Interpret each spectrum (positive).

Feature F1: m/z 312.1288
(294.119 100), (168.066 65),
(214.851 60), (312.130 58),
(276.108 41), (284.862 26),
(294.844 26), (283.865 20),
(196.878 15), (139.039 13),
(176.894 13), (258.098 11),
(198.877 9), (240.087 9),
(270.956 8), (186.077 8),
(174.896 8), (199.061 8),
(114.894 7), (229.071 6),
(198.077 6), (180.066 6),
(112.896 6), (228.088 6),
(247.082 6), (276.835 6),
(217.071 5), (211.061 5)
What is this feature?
Ion C11H22NO9+, likely [M+H]+ of C11H21NO9; structure open. It comes off at 1.4 min.
Peaks: 139.039 C7H7O3+; 168.066 C8H10NO3+; 180.066 C9H10NO3+; 186.077 C8H12NO4+; 198.077 C9H12NO4+; 199.061 C9H11O5+; 211.061 C10H11O5+; 217.071 C9H13O6+ loss of C2H9NO3; 228.088 C10H14NO5+ loss of CH8O4; 229.071 C10H13O6+ loss of CH9NO3; 240.087 C11H14NO5+ loss of H8O4; 247.082 C10H15O7+ loss of CH7NO2; 258.098 C11H16NO6+ loss of 3 H2O; 276.108 C11H18NO7+ loss of 2 H2O; 294.119 C11H20NO8+ loss of H2O; 312.130 precursor

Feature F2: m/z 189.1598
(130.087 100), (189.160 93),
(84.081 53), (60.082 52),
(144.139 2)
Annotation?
Ion formula C9H21N2O2+; adduct and structure open. Class: Carboxylic acids and derivatives. It comes off at 1.4 min.
Peaks: 60.082 C3H10N+; 84.081 C5H10N+; 130.087 C6H12NO2+ loss of C3H9N; 189.160 precursor

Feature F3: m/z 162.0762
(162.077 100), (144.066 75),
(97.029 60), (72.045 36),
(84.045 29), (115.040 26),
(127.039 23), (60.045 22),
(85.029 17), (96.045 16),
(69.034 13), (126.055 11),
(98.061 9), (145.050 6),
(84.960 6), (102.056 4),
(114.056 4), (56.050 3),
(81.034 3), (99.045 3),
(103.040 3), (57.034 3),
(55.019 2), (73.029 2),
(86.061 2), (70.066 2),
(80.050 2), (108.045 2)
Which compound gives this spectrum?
Ion formula C6H12NO4+; adduct and structure open. It comes off at 1.4 min.
Peaks: 56.050 C3H6N+; 60.045 C2H6NO+; 69.034 C4H5O+ loss of C2H7NO3; 72.045 C3H6NO+ loss of C3H6O3; 81.034 C5H5O+ loss of CH7NO3; 84.045 C4H6NO+ loss of C2H6O3; 85.029 C4H5O2+ loss of C2H7NO2; 96.045 C5H6NO+ loss of CH6O3; 97.029 C5H5O2+ loss of CH7NO2; 98.061 C5H8NO+ loss of CH2O2 + H2O; 99.045 C5H7O2+ loss of CH5NO2; 102.056 C4H8NO2+ loss of C2H4O2; 114.056 C5H8NO2+ loss of CH4O2; 115.040 C5H7O3+ loss of CH5NO; 126.055 C6H8NO2+ loss of 2 H2O; 127.039 C6H7O3+ loss of H2O + NH3; 144.066 C6H10NO3+ loss of H2O; 145.050 C6H9O4+ loss of NH3; 162.077 precursor

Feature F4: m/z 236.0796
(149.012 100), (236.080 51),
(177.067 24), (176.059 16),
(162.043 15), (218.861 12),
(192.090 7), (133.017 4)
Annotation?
No annotation. It comes off at 1.4 min.

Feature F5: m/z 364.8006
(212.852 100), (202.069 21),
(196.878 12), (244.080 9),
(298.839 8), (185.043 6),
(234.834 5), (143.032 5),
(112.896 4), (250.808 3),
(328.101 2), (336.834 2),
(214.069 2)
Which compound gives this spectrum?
Unknown. It comes off at 1.4 min.

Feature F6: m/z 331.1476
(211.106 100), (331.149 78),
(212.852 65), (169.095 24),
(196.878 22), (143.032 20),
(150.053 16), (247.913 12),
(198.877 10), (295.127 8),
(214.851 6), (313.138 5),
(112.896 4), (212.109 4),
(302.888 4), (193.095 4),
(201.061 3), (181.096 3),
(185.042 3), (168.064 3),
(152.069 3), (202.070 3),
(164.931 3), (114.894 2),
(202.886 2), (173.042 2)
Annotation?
Ion C12H24N2NaO7+, likely [M+Na]+ of C12H24N2O7; structure open. It comes off at 1.4 min.
Peaks: 143.032 C4H8NaO4+; 150.053 C6H9NNaO2+; 169.095 C6H14N2NaO2+; 211.106 C8H16N2NaO3+; 313.138 C12H22N2NaO6+ loss of H2O; 331.149 precursor

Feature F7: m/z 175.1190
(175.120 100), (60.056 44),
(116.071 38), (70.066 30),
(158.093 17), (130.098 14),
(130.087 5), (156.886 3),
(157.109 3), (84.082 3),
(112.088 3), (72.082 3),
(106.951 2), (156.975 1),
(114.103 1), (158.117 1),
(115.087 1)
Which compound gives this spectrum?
[M+H]+ of Arginine (C6H14N4O2); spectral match. N=C(N)NCCCC(N)C(=O)O. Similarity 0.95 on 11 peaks. It comes off at 1.4 min.
Peaks: 70.066 C4H8N+; 72.082 C4H10N+; 112.088 C5H10N3+ loss of CH5NO2; 114.103 C5H12N3+ loss of CH3NO2; 115.087 C5H11N2O+ loss of CH4N2O; 116.071 C5H10NO2+ (piece *CCCC(N)C(=O)O); 130.098 C5H12N3O+ loss of CH3NO; 157.109 C6H13N4O+ loss of H2O; 158.093 C6H12N3O2+ loss of NH3; 175.120 precursor

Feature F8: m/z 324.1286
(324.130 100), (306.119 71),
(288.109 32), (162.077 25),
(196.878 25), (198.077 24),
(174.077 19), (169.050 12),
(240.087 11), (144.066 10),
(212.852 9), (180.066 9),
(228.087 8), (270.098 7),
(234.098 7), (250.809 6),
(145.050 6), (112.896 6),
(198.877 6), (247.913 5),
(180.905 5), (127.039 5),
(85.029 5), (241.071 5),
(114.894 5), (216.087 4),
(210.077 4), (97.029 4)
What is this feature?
Ion formula C12H22NO9+; adduct and structure open. It comes off at 1.4 min.
Peaks: 85.029 C4H5O2+; 97.029 C5H5O2+; 127.039 C6H7O3+; 144.066 C6H10NO3+; 145.050 C6H9O4+; 162.077 C6H12NO4+; 169.050 C8H9O4+; 174.077 C7H12NO4+; 180.066 C9H10NO3+; 198.077 C9H12NO4+; 210.077 C10H12NO4+; 216.087 C9H14NO5+; 228.087 C10H14NO5+ loss of C2H8O4; 234.098 C9H16NO6+ loss of C3H6O3; 240.087 C11H14NO5+ loss of CH8O4; 241.071 C11H13O6+ loss of CH9NO3; 270.098 C12H16NO6+ loss of 3 H2O; 288.109 C12H18NO7+ loss of 2 H2O; 306.119 C12H20NO8+ loss of H2O; 324.130 precursor

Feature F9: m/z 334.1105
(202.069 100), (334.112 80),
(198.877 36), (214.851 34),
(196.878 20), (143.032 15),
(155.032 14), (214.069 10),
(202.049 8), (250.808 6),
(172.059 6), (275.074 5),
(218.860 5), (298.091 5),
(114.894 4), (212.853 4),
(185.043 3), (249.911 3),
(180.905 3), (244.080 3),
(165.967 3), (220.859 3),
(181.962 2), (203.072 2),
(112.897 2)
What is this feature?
Ion C11H21NNaO9+, likely [M+Na]+ of C11H21NO9; structure open. Class: Organooxygen compounds. It comes off at 1.4 min.
Peaks: 143.032 C4H8NaO4+; 155.032 C5H8NaO4+; 172.059 C5H11NNaO4+; 202.069 C6H13NNaO5+; 214.069 C7H13NNaO5+; 275.074 C9H16NaO8+ loss of C2H5NO; 334.112 precursor

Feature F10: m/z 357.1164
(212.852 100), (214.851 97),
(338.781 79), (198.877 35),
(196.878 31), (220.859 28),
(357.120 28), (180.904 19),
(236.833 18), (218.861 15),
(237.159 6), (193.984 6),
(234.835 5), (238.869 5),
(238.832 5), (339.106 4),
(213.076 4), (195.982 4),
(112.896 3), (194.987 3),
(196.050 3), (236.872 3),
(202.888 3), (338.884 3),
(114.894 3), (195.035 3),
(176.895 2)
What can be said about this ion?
Unknown. It comes off at 1.4 min.

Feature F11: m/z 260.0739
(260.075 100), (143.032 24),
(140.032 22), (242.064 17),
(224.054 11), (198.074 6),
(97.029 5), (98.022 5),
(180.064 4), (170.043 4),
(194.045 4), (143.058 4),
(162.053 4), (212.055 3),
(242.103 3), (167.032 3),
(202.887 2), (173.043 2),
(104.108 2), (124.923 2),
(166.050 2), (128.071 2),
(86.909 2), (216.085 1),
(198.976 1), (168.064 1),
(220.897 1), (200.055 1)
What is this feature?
Ion C8H15NNaO7+, likely [M+Na]+ of C8H15NO7; structure open. It comes off at 1.4 min.
Peaks: 97.029 C5H5O2+; 98.022 C2H5NNaO2+; 104.108 C5H14NO+; 128.071 C6H10NO2+; 140.032 C4H7NNaO3+; 143.032 C4H8NaO4+; 166.050 C8H8NO3+ loss of H7NaO4; 167.032 C6H8NaO4+ loss of C2H7NO3; 168.064 C6H11NNaO3+ loss of C2H4O4; 170.043 C5H9NNaO4+ loss of C3H6O3; 173.043 C5H10NaO5+ loss of C3H5NO2; 180.064 C7H11NNaO3+ loss of CH4O4; 198.074 C7H13NNaO4+ loss of CH2O3; 216.085 C7H15NNaO5+ loss of CO2; 242.064 C8H13NNaO6+ loss of H2O; 260.075 precursor

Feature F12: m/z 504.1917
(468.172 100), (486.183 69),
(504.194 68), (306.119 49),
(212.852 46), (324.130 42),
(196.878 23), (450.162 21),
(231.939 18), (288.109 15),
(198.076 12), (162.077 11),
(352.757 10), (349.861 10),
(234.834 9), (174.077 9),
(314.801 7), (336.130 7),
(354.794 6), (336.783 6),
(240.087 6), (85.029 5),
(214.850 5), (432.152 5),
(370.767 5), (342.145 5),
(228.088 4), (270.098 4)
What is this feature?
Ion C18H34NO15+, likely [M+H]+ of C18H33NO15; structure open. It comes off at 1.4 min.
Peaks: 85.029 C4H5O2+; 162.077 C6H12NO4+; 174.077 C7H12NO4+; 198.076 C9H12NO4+; 228.088 C10H14NO5+; 240.087 C11H14NO5+; 270.098 C12H16NO6+; 306.119 C12H20NO8+; 324.130 C12H22NO9+; 336.130 C13H22NO9+; 432.152 C18H26NO11+ loss of H8O4; 450.162 C18H28NO12+ loss of 3 H2O; 468.172 C18H30NO13+ loss of 2 H2O; 486.183 C18H32NO14+ loss of H2O; 504.194 precursor

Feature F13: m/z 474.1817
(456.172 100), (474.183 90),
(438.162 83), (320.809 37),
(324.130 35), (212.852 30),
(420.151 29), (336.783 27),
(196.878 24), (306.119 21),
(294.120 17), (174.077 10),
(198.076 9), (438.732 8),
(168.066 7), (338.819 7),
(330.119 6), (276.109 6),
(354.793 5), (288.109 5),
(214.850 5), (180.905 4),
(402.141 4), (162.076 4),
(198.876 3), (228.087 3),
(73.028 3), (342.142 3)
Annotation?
Ion C17H32NO14+, likely [M+H]+ of C17H31NO14; structure open. It comes off at 1.4 min.
Peaks: 168.066 C8H10NO3+; 174.077 C7H12NO4+; 198.076 C9H12NO4+; 276.109 C11H18NO7+; 294.120 C11H20NO8+; 306.119 C12H20NO8+; 324.130 C12H22NO9+; 330.119 C14H20NO8+; 402.141 C17H24NO10+ loss of H8O4; 420.151 C17H26NO11+ loss of 3 H2O; 438.162 C17H28NO12+ loss of 2 H2O; 456.172 C17H30NO13+ loss of H2O; 474.183 precursor

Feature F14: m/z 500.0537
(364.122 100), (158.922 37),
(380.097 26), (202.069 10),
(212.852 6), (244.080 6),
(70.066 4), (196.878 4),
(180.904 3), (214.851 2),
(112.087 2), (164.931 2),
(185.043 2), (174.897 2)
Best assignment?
Unassigned. It comes off at 1.4 min.

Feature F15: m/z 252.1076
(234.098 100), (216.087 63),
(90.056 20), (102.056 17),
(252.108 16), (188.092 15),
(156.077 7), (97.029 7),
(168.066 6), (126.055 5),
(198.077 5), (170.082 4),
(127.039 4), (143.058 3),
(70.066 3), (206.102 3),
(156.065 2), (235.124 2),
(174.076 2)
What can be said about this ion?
Ion C9H18NO7+, likely [M+H]+ of C9H17NO7; structure open. Class: Carboxylic acids and derivatives. It comes off at 1.4 min.
Candidates for C9H17NO7 [M+H]+, with the chance of each: N-(1-Deoxy-1-fructosyl)alanine, CC(NCC1(O)OC(CO)C(O)C1O)C(=O)O (21%); N-(1-deoxy-fructopyranos-1-yl)-alanine betaine, CC(NCC1(O)OCC(O)C(O)C1O)C(=O)O (16%); CC(NC(C=O)C(O)C(O)C(O)CO)C(=O)O (14%); CC(NCC(=O)C(O)C(O)C(O)CO)C(=O)O (4%); not listed (45%)
Peaks: 90.056 C3H8NO2+; 97.029 C5H5O2+; 102.056 C4H8NO2+; 126.055 C6H8NO2+; 127.039 C6H7O3+; 168.066 C8H10NO3+ loss of CH8O4; 170.082 C8H12NO3+ loss of CH6O4; 188.092 C8H14NO4+ loss of CH2O2 + H2O; 198.077 C9H12NO4+ loss of 3 H2O; 216.087 C9H14NO5+ loss of 2 H2O; 234.098 C9H16NO6+ loss of H2O; 252.108 precursor

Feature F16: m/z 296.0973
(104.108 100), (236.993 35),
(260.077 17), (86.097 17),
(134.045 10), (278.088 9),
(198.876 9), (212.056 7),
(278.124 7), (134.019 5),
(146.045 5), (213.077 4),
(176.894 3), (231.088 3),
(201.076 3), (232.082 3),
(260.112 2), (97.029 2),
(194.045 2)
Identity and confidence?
Ion C10H18NO9+, likely [M+H]+ of C10H17NO9; structure open. It comes off at 1.4 min.
Peaks: 86.097 C5H12N+; 104.108 C5H14NO+; 134.045 C4H8NO4+; 146.045 C5H8NO4+; 212.056 C9H10NO5+ loss of CH8O4; 260.077 C10H14NO7+ loss of 2 H2O; 278.088 C10H16NO8+ loss of H2O

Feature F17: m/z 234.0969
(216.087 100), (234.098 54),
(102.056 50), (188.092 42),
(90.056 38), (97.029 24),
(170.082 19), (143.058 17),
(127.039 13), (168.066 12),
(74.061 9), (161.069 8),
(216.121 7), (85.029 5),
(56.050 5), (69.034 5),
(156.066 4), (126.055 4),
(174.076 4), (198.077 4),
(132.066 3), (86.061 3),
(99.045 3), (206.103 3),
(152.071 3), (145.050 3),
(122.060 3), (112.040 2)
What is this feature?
Ion formula C9H16NO6+; adduct and structure open. Class: Carboxylic acids and derivatives. It comes off at 1.4 min.
Peaks: 56.050 C3H6N+; 69.034 C4H5O+; 74.061 C3H8NO+; 85.029 C4H5O2+; 90.056 C3H8NO2+; 97.029 C5H5O2+; 102.056 C4H8NO2+; 127.039 C6H7O3+; 156.066 C7H10NO3+ loss of C2H6O3; 168.066 C8H10NO3+ loss of CH6O3; 170.082 C8H12NO3+ loss of CH2O2 + H2O; 188.092 C8H14NO4+ loss of CH2O2; 216.087 C9H14NO5+ loss of H2O; 234.098 precursor

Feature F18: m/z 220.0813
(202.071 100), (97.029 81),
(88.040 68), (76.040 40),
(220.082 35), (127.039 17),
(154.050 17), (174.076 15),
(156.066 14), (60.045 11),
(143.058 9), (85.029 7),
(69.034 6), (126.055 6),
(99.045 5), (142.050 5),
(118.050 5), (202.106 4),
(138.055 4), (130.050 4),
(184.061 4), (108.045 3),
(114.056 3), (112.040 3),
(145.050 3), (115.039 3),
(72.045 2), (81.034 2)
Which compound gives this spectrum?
Ion formula C8H14NO6+; adduct and structure open. Class: Carboxylic acids and derivatives. It comes off at 1.4 min.
Peaks: 60.045 C2H6NO+; 69.034 C4H5O+; 76.040 C2H6NO2+; 85.029 C4H5O2+; 88.040 C3H6NO2+; 97.029 C5H5O2+; 99.045 C5H7O2+; 118.050 C4H8NO3+; 126.055 C6H8NO2+ loss of C2H6O4; 127.039 C6H7O3+ loss of C2H7NO3; 130.050 C5H8NO3+ loss of C3H6O3; 138.055 C7H8NO2+ loss of CH6O4; 142.050 C6H8NO3+ loss of C2H6O3; 154.050 C7H8NO3+ loss of CH6O3; 156.066 C7H10NO3+ loss of CH2O2 + H2O; 174.076 C7H12NO4+ loss of CH2O2; 202.071 C8H12NO5+ loss of H2O; 220.082 precursor

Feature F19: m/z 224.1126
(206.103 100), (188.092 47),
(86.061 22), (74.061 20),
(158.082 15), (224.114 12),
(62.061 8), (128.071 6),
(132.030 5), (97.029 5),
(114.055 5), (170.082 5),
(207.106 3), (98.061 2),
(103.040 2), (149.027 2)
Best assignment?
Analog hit: a known compound | CC(NC(C=O)C(O)C(O)C(O)CO)C(O)O | [M+H]+ | delta -30.0106 | -CH2O. Ion C8H18NO6+, neutral C8H17NO6. The formula is firmer than the structure. It comes off at 1.4 min.
Peaks: 62.061 C2H8NO+; 74.061 C3H8NO+; 86.061 C4H8NO+; 97.029 C5H5O2+; 98.061 C5H8NO+; 103.040 C4H7O3+; 128.071 C6H10NO2+ loss of C2H8O4; 158.082 C7H12NO3+ loss of CH6O3; 170.082 C8H12NO3+ loss of 3 H2O; 188.092 C8H14NO4+ loss of 2 H2O; 206.103 C8H16NO5+ loss of H2O; 224.114 precursor

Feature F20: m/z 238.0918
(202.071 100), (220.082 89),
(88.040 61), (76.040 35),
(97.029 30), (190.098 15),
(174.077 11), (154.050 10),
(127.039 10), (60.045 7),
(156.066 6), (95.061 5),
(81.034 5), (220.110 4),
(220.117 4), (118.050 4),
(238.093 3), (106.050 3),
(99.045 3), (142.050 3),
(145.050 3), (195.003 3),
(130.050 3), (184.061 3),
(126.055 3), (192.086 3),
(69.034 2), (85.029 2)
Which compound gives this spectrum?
Ion C8H16NO7+, likely [M+H]+ of C8H15NO7; structure open. It comes off at 1.4 min.
Peaks: 60.045 C2H6NO+; 76.040 C2H6NO2+; 81.034 C5H5O+; 88.040 C3H6NO2+; 97.029 C5H5O2+; 127.039 C6H7O3+; 154.050 C7H8NO3+ loss of CH8O4; 156.066 C7H10NO3+ loss of CH6O4; 174.077 C7H12NO4+ loss of CH2O2 + H2O; 202.071 C8H12NO5+ loss of 2 H2O; 220.082 C8H14NO6+ loss of H2O; 238.093 precursor

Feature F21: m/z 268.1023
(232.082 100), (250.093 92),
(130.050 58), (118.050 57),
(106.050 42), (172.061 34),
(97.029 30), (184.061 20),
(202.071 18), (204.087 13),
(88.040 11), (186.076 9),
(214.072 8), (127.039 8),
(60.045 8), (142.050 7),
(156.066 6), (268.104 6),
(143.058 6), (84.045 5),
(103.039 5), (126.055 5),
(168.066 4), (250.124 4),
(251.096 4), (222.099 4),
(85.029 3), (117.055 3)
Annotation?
Ion C9H18NO8+, likely [M+H]+ of C9H17NO8; structure open. It comes off at 1.4 min.
Candidates for C9H17NO8 [M+H]+, with the chance of each: N-(1-Deoxy-1-fructosyl)serine, O=C(O)C(CO)NCC1(O)OC(CO)C(O)C1O (11%); not listed (89%)
Peaks: 60.045 C2H6NO+; 84.045 C4H6NO+; 88.040 C3H6NO2+; 97.029 C5H5O2+; 103.039 C4H7O3+; 106.050 C3H8NO3+; 118.050 C4H8NO3+; 126.055 C6H8NO2+; 127.039 C6H7O3+; 130.050 C5H8NO3+; 142.050 C6H8NO3+; 156.066 C7H10NO3+; 168.066 C8H10NO3+; 172.061 C7H10NO4+ loss of C2H8O4; 184.061 C8H10NO4+ loss of CH8O4; 186.076 C8H12NO4+ loss of CH6O4; 202.071 C8H12NO5+ loss of CH6O3; 204.087 C8H14NO5+ loss of CH2O2 + H2O; 214.072 C9H12NO5+ loss of 3 H2O; 232.082 C9H14NO6+ loss of 2 H2O; 250.093 C9H16NO7+ loss of H2O; 268.104 precursor

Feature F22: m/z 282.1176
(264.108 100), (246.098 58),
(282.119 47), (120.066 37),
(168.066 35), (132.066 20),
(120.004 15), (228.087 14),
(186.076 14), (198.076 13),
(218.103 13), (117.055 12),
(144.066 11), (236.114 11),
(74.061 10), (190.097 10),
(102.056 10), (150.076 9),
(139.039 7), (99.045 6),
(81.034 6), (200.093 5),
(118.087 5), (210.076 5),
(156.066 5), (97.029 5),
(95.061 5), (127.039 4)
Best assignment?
Ion C10H20NO8+, likely [M+H]+ of C10H19NO8; structure open. It comes off at 1.4 min.
Peaks: 74.061 C3H8NO+; 81.034 C5H5O+; 97.029 C5H5O2+; 99.045 C5H7O2+; 102.056 C4H8NO2+; 117.055 C5H9O3+; 118.087 C5H12NO2+; 120.066 C4H10NO3+; 127.039 C6H7O3+; 132.066 C5H10NO3+; 139.039 C7H7O3+; 144.066 C6H10NO3+; 150.076 C5H12NO4+; 156.066 C7H10NO3+; 168.066 C8H10NO3+; 186.076 C8H12NO4+ loss of C2H8O4; 198.076 C9H12NO4+ loss of CH8O4; 200.093 C9H14NO4+ loss of CH6O4; 210.076 C10H12NO4+ loss of H8O4; 218.103 C9H16NO5+ loss of CH2O2 + H2O; 228.087 C10H14NO5+ loss of 3 H2O; 236.114 C9H18NO6+ loss of CH2O2; 246.098 C10H16NO6+ loss of 2 H2O; 264.108 C10H18NO7+ loss of H2O; 282.119 precursor

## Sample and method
Source given for the study: cereal vinegar sediment (food)
Mass spectrometer: Q Exactive HF-X
Method: positive mode, HSS T3, Q Exactive HF-X
Extract: 80% methanol
Material: cereal vinegar sediment
Dataset: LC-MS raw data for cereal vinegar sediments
Tags: cereal vinegar sediment, LC-MS
